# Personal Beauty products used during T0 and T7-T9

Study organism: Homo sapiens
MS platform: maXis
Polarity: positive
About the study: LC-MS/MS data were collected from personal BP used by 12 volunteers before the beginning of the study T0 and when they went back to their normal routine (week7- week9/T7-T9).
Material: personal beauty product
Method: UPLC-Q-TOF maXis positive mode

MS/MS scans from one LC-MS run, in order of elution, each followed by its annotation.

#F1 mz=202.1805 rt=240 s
76.0754 32 C3H10NO+
77.0759 1
83.0845 1
97.1002 1
109.1023 1
127.1107 4 C8H15O+
128.1157 1
168.9001 1
170.1062 1
184.1687 13 C11H22NO+
185.1528 5 C11H21O2+
185.1740 2
186.1525 1
202.1811 100 C11H24NO2+ precursor
Interpretation: C11H24NO2+; most likely C11H23NO2 as [M+H]+. No structure assigned. (p = 0.98).
Chance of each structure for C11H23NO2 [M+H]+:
  0.34 N-(2-hydroxypropyl)octanamide, CCCCCCCC(=O)NCC(C)O
  0.66 other

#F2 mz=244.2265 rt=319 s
76.0748 41 C3H10NO+
109.1014 14 C8H13+
153.8375 5
183.1748 20 C12H23O+
222.1515 18
226.1846 6
226.2106 19
227.2023 16 C14H27O2+
244.2267 100 C14H30NO2+ precursor
Interpretation: C14H30NO2+; most likely C14H29NO2 as [M+H]+. No structure assigned. (p = 0.92).
Chance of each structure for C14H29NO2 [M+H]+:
  0.19 N-(2-hydroxypropyl)undecanamide, CCCCCCCCCCC(=O)NCC(C)O (in silico)
  0.05 N-lauroylethanolamine, CCCCCCCCCCCC(=O)NCCO
  0.04 N-(3-hydroxypropyl)undecanamide, CCCCCCCCCCC(=O)NCCCO
  0.72 other

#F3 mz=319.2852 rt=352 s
83.0855 4
85.0997 7 C6H13+
89.0597 51
90.0623 5
99.1171 10 C7H15+
113.1310 6 C8H17+
114.1335 4
127.1491 3
133.0854 43
151.0968 100 C6H15O4+
152.0998 7
169.1967 6
213.2173 4
319.2847 41 C18H39O4+ precursor
Interpretation: The ion is C18H39O4+. (p = 0.99)

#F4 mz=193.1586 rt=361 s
85.0632 6
86.1079 9
95.0853 14 C7H11+
97.1001 7 C7H13+
109.0642 30 C7H9O+
119.0835 9
123.1165 14 C9H15+
133.0962 8
135.1166 26 C10H15+
151.1055 6
151.1494 6 C11H19+
175.1467 22 C13H19+
176.1525 6
193.1589 100 C13H21O+ precursor
Interpretation: The ion is C13H21O+. (p = 1.00).
Chance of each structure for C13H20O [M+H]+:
  0.20 Ionone, CC(=O)C=CC1C(C)=CCCC1(C)C
  0.10 pseudoionone, CC(=O)C=CC=C(C)CCC=C(C)C
  0.04 7-methyl-4-propan-2-yl-1,3,3a,4,5,7a-hexahydroinden-2-one, CC1=CCC(C(C)C)C2CC(=O)CC12
  0.66 other

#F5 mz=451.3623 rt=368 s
85.1012 9 C6H13+
89.0592 57
133.0849 53
134.0888 11
169.1937 11 C12H25+
177.1121 28
213.2220 11 C14H29O+
221.1399 12
257.2452 18 C16H33O2+
283.1757 58 C12H27O7+
301.2781 14
363.3093 9 C20H43O5+
407.3415 11
451.3645 100 C24H51O7+ precursor
Interpretation: The ion is C24H51O7+. Likely class: Organooxygen compounds. (p = 1.00)

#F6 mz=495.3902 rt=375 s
89.0594 61 C4H9O2+
117.0928 13
133.0867 51 C6H13O3+
134.0907 10
177.1125 56 C8H17O4+
213.2242 10
257.2462 26 C16H33O2+
258.2510 11
265.1668 12
301.2749 16 C18H37O3+
327.2031 27 C14H31O8+
328.2004 20
451.3606 14 C24H51O7+
495.3905 100 C26H55O8+ precursor
Interpretation: C26H55O8+; most likely C26H54O8 as [M+H]+. No structure assigned. Likely class: Organooxygen compounds. (p = 0.94).
Chance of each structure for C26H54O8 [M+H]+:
  0.30 Dodecylheptaglycol, CCCCCCCCCCCCOCCOCCOCCOCCOCCOCCOCCO
  0.70 other

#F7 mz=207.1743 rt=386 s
85.0653 22 C5H9O+
111.1170 43 C8H15+
119.0846 12 C9H11+
123.0800 19 C8H11O+
123.1174 13 C9H15+
133.1010 12 C10H13+
135.1167 17 C10H15+
136.1227 10
137.0960 21 C9H13O+
149.1345 18
151.1104 19 C10H15O+
163.1486 10 C12H19+
189.1646 26 C14H21+
207.1755 100 C14H23O+ precursor
Interpretation: The ion is C14H23O+. (p = 1.00).
Chance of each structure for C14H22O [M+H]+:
  0.19 alpha-Irone, CC(=O)C=CC1C(C)=CCC(C)C1(C)C
  0.12 1-(2,6,6-Trimethyl-2-cyclohexen-1-yl)-1-penten-3-one, CCC(=O)C=CC1C(C)=CCCC1(C)C
  0.11 CC(=O)C(C)=CC1C(C)=CCCC1(C)C
  0.58 other

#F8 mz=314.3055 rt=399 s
76.0753 11 C3H10NO+
95.0851 4 C7H11+
109.1006 3 C8H13+
123.1036 4
150.0711 4
197.1988 3
239.2392 3
247.1383 3
273.1835 3
296.2923 5 C19H38NO+
297.2781 40 C19H37O2+
298.2795 9
310.1626 3
314.3053 100 C19H40NO2+ precursor
Interpretation: C19H40NO2+; most likely C19H39NO2 as [M+H]+. No structure assigned. (p = 0.92)

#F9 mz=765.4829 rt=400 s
89.0598 4 C4H9O2+
107.0699 100 C4H11O3+
108.0727 6
187.0268 50 C4H11O6S+
189.0203 8 C7H9O4S+
197.2287 5
205.0383 5
303.2896 69 C18H39O3+
304.2936 7
305.2943 5
383.2457 88
384.2494 18
385.2498 4
685.5131 5 C35H73O12+
Interpretation: The ion is C36H77O12S2+. (p = 0.95)

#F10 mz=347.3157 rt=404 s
85.1007 12 C6H13+
89.0591 61
99.1181 10 C7H15+
107.0686 7
113.1310 10 C8H17+
127.1466 6 C9H19+
133.0850 39
151.0962 100 C6H15O4+
152.0982 6
198.2275 5
285.2788 12 C18H37O2+
328.2721 5
331.2794 4
347.3152 40 C20H43O4+ precursor
Interpretation: The ion is C20H43O4+. (p = 1.00)

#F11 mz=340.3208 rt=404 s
76.0774 6
93.0728 2
111.1095 2
135.1160 3 C10H15+
149.1360 3
168.1001 2
207.8440 2
266.2588 2
292.7575 2
322.3105 2 C21H40NO+
323.2943 25 C21H39O2+
324.2988 4
325.2959 4
340.3221 100 C21H42NO2+ precursor
Interpretation: The ion is C21H42NO2+. (p = 0.91)

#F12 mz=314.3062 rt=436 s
76.0770 40 C3H10NO+
85.0983 16
107.0465 10
157.0452 13
200.2173 6
204.0783 14
214.9168 15
281.2404 13
296.2961 43 C19H38NO+
297.2207 11
297.2768 20 C19H37O2+
297.3042 18
312.3518 7
314.3064 100 C19H40NO2+ precursor
Interpretation: C19H40NO2+; most likely C19H39NO2 as [M+H]+. No structure assigned. (p = 0.98).
Chance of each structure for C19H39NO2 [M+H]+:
  0.42 R-Palmitoyl-(2-methyl) Ethanolamide, CCCCCCCCCCCCCCCC(=O)NCC(C)O
  0.58 other

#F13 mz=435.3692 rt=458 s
89.0597 32
113.1325 4 C8H17+
133.0859 45
134.0892 4
151.0963 5 C6H15O4+
177.1120 15
195.1225 4 C8H19O5+
197.2278 3 C14H29+
239.1497 40 C10H23O6+
241.2513 3 C16H33O+
285.2792 9 C18H37O2+
329.3037 5 C20H41O3+
391.3437 4 C22H47O5+
435.3690 100 C24H51O6+ precursor
Interpretation: The ion is C24H51O6+. (p = 1.00)

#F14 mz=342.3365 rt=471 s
76.0756 23 C3H10NO+
95.0880 2
96.0869 2
97.1010 2 C7H13+
99.1154 2 C7H15+
165.1772 2
189.8812 2
324.3265 17 C21H42NO+
324.3957 2
325.3239 8
326.3102 2
340.2516 2
340.3891 3
342.3366 100 C21H44NO2+ precursor
Interpretation: C21H44NO2+; most likely C21H43NO2 as [M+H]+. No structure assigned. Likely class: Fatty Acyls. (p = 0.90).
Chance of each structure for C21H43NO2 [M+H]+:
  0.20 N-(2-hydroxypropyl)octadecanamide, CCCCCCCCCCCCCCCCCC(=O)NCC(C)O
  0.80 other

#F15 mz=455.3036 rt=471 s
89.0608 16 C4H9O2+
97.1010 9 C7H13+
107.0710 9 C4H11O3+
113.1325 5 C8H17+
133.0853 41 C6H13O3+
151.0968 57 C6H15O4+
152.1120 4
155.1773 5
313.3091 6 C20H41O2+
375.3455 100 C22H47O4+
375.4377 5
376.3492 21
376.3892 7
377.3549 5
Interpretation: C22H47O7S+; most likely C22H46O7S as [M+H]+. No structure assigned. Likely class: Organic sulfuric acids and derivatives. (p = 0.96).
Chance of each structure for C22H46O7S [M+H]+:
  0.46 2-[2-(2-hexadecoxyethoxy)ethoxy]ethyl hydrogen sulfate, CCCCCCCCCCCCCCCCOCCOCCOCCOS(=O)(=O)O
  0.54 other

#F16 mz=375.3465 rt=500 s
85.0992 9
89.0595 48
103.0750 8 C5H11O2+
133.0855 30
143.1772 9
148.8462 9
151.0959 100 C6H15O4+
152.0993 10
155.1782 9 C11H23+
177.0970 11
225.2639 11
263.1280 11
343.2541 10
375.3467 45 C22H47O4+ precursor
Interpretation: C22H47O4+; most likely C22H46O4 as [M+H]+. No structure assigned. (p = 0.90).
Chance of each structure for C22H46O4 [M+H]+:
  0.38 2-[2-(2-hexadecoxyethoxy)ethoxy]ethanol, CCCCCCCCCCCCCCCCOCCOCCOCCO
  0.04 2-(3-hexadecoxy-2-methoxypropoxy)ethanol, CCCCCCCCCCCCCCCCOCC(COCCO)OC
  0.03 2-[2-(2-hexadecan-6-yloxyethoxy)ethoxy]ethanol, CCCCCCCCCCC(CCCCC)OCCOCCOCCO
  0.03 2-[2-[2-(2-hexyldecoxy)ethoxy]ethoxy]ethanol, CCCCCCCCC(CCCCCC)COCCOCCOCCO
  0.52 other

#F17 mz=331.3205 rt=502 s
82.8936 6
83.0855 6 C6H11+
85.0999 10 C6H13+
89.0587 50
97.1002 6 C7H13+
99.1158 10 C7H15+
107.0695 100 C4H11O3+
108.0736 5
127.1488 5 C9H19+
127.9143 7
141.1577 7
147.1629 6
169.1957 5 C12H25+
331.3179 23 C20H43O3+ precursor
Interpretation: C20H43O3+; most likely C20H42O3 as [M+H]+. No structure assigned. (p = 0.92).
Chance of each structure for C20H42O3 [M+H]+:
  0.21 2-(2-hexadecoxyethoxy)ethanol, CCCCCCCCCCCCCCCCOCCOCCO
  0.79 other
